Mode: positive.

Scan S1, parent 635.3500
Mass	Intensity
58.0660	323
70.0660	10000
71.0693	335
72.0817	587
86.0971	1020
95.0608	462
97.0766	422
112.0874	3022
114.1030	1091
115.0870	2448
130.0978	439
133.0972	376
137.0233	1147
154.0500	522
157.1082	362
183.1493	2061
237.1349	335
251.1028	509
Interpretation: The ion is C29H47N8O8+. Elutes at 582 s.
Peak assignments: m/z 70.0660 C4H8N+ | m/z 72.0817 C4H10N+ | m/z 86.0971 C5H12N+ | m/z 95.0608 C5H7N2+ | m/z 97.0766 C5H9N2+ | m/z 112.0874 C5H10N3+ | m/z 114.1030 C5H12N3+ | m/z 115.0870 C5H11N2O+ | m/z 130.0978 C5H12N3O+ | m/z 137.0233 C7H5O3+ | m/z 154.0500 C7H8NO3+ | m/z 183.1493 C10H19N2O+ | m/z 251.1028 C12H15N2O4+

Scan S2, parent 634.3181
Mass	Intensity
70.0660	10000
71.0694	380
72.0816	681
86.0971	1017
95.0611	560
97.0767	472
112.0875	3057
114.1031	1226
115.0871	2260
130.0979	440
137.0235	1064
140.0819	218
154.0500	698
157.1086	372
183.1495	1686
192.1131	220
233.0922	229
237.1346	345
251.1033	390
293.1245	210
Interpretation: The ion is C29H44N7O9+. Elutes at 615 s.
Peak assignments: m/z 70.0660 C4H8N+ | m/z 72.0816 C4H10N+ | m/z 86.0971 C5H12N+ | m/z 95.0611 C5H7N2+ | m/z 97.0767 C5H9N2+ | m/z 112.0875 C5H10N3+ | m/z 114.1031 C5H12N3+ | m/z 115.0871 C5H11N2O+ | m/z 130.0979 C5H12N3O+ | m/z 137.0235 C7H5O3+ | m/z 154.0500 C7H8NO3+ | m/z 183.1495 C10H19N2O+

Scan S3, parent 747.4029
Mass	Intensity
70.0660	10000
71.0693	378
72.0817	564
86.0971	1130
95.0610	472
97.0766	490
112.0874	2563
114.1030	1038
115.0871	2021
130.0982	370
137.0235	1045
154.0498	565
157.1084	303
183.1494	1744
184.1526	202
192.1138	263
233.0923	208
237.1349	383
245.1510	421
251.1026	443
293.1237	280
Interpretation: The ion is C35H55N8O10+. Elutes at 660 s.
Peak assignments: m/z 70.0660 C4H8N+ | m/z 72.0817 C4H10N+ | m/z 86.0971 C5H12N+ | m/z 95.0610 C5H7N2+ | m/z 97.0766 C5H9N2+ | m/z 112.0874 C5H10N3+ | m/z 114.1030 C5H12N3+ | m/z 115.0871 C5H11N2O+ | m/z 137.0235 C7H5O3+ | m/z 154.0498 C7H8NO3+ | m/z 183.1494 C10H19N2O+

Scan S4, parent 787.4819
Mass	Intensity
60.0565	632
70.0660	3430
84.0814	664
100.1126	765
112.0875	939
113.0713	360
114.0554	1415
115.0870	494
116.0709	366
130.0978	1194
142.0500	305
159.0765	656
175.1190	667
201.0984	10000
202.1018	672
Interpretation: The ion is C38H63N10O8+. Likely class: Carboxylic acids and derivatives. Elutes at 692 s.
Peak assignments: m/z 70.0660 C4H8N+ | m/z 84.0814 C5H10N+ | m/z 100.1126 C6H14N+ | m/z 112.0875 C5H10N3+ | m/z 114.0554 C5H8NO2+ | m/z 115.0870 C5H11N2O+ | m/z 130.0978 C5H12N3O+ | m/z 159.0765 C6H11N2O3+ | m/z 175.1190 C6H15N4O2+ | m/z 201.0984 C7H13N4O3+

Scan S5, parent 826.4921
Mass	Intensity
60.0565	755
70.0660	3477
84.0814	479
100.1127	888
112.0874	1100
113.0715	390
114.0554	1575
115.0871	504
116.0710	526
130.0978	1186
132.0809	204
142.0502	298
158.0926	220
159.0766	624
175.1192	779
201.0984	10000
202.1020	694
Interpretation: The ion is C40H64N11O8+. Elutes at 694 s.
Peak assignments: m/z 70.0660 C4H8N+ | m/z 84.0814 C5H10N+ | m/z 100.1127 C6H14N+ | m/z 112.0874 C5H10N3+ | m/z 114.0554 C5H8NO2+ | m/z 115.0871 C5H11N2O+ | m/z 116.0710 C5H10NO2+ | m/z 130.0978 C5H12N3O+ | m/z 159.0766 C6H11N2O3+ | m/z 175.1192 C6H15N4O2+ | m/z 201.0984 C7H13N4O3+

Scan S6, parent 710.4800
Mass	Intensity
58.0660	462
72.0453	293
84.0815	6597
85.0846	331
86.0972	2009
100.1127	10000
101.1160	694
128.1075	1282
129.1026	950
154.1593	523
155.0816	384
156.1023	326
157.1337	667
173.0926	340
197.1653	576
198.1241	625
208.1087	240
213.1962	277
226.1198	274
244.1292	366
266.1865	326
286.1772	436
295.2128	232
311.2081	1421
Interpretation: The ion is C35H64N7O8+. Elutes at 833 s.
Peak assignments: m/z 58.0660 C3H8N+ | m/z 84.0815 C5H10N+ | m/z 86.0972 C5H12N+ | m/z 100.1127 C6H14N+ | m/z 128.1075 C7H14NO+ | m/z 129.1026 C6H13N2O+ | m/z 154.1593 C10H20N+ | m/z 157.1337 C8H17N2O+ | m/z 197.1653 C11H21N2O+ | m/z 198.1241 C9H16N3O2+ | m/z 286.1772 C13H24N3O4+

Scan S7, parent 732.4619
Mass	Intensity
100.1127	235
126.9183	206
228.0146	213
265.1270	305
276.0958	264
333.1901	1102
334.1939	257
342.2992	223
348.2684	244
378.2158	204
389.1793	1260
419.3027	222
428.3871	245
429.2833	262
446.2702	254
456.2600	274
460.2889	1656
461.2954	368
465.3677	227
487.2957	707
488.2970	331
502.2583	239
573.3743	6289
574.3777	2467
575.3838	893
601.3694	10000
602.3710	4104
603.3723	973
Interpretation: Likely formula C35H63N7O8 ([M+Na]+, ion C35H63N7NaO8+). Another ion of the same compound would help confirm this. Elutes at 837 s.
Peak assignments: m/z 573.3743 C28H50N6NaO5+ | m/z 601.3694 C29H50N6NaO6+

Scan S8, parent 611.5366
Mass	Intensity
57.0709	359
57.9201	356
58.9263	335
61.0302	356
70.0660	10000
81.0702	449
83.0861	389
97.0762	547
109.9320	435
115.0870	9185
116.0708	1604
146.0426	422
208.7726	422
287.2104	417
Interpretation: The ion is C36H71N2O5+. Elutes at 1005 s.
Peak assignments: m/z 70.0660 C4H8N+ | m/z 81.0702 C6H9+ | m/z 97.0762 C5H9N2+ | m/z 115.0870 C5H11N2O+ | m/z 116.0708 C5H10NO2+

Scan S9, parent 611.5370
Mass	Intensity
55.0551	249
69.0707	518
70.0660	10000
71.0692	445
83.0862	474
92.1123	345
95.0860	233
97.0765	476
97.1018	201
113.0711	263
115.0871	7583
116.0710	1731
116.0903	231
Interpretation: The ion is C36H71N2O5+. Elutes at 1059 s.
Peak assignments: m/z 69.0707 C5H9+ | m/z 70.0660 C4H8N+ | m/z 83.0862 C6H11+ | m/z 97.0765 C5H9N2+ | m/z 115.0871 C5H11N2O+ | m/z 116.0710 C5H10NO2+

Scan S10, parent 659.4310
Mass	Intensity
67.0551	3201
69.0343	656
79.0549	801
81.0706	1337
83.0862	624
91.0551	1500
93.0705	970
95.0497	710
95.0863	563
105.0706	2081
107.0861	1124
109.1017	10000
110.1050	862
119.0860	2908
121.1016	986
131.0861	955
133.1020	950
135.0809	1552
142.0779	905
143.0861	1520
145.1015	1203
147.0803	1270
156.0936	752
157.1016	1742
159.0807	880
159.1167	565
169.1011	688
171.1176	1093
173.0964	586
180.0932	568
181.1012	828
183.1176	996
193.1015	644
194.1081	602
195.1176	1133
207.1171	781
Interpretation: Neutral formula C42H58O6 ([M+H]+); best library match Fucoxanthin, SMILES C(C)(C=C=C1C(C)(C)CC(OC(C)=O)CC1(C)O)=CC=CC(C)=CC=CC=C(C)C=CC=C(C)C(=O)CC12OC1(C)CC(O)CC2(C)C. Elutes at 1269 s.
Peak assignments: m/z 67.0551 C5H7+ | m/z 69.0343 C4H5O+ | m/z 79.0549 C6H7+ | m/z 81.0706 C6H9+ | m/z 83.0862 C6H11+ | m/z 91.0551 C7H7+ | m/z 93.0705 C7H9+ | m/z 95.0497 C6H7O+ | m/z 95.0863 C7H11+ | m/z 105.0706 C8H9+ | m/z 107.0861 C8H11+ | m/z 109.1017 C8H13+ | m/z 119.0860 C9H11+ | m/z 121.1016 C9H13+ | m/z 131.0861 C10H11+ | m/z 133.1020 C10H13+ | m/z 135.0809 C9H11O+ | m/z 143.0861 C11H11+ | m/z 145.1015 C11H13+ | m/z 147.0803 C10H11O+ | m/z 157.1016 C12H13+ | m/z 159.0807 C11H11O+ | m/z 159.1167 C12H15+ | m/z 169.1011 C13H13+ | m/z 171.1176 C13H15+ | m/z 173.0964 C12H13O+ | m/z 181.1012 C14H13+ | m/z 183.1176 C14H15+ | m/z 193.1015 C15H13+ | m/z 195.1176 C15H15+ | m/z 207.1171 C16H15+

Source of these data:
Source: Theonella swinhoei
MS platform: Q Exactive
Preparation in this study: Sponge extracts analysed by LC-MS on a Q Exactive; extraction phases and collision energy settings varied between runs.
Dataset: Theonella swinhoei (white chemotype)
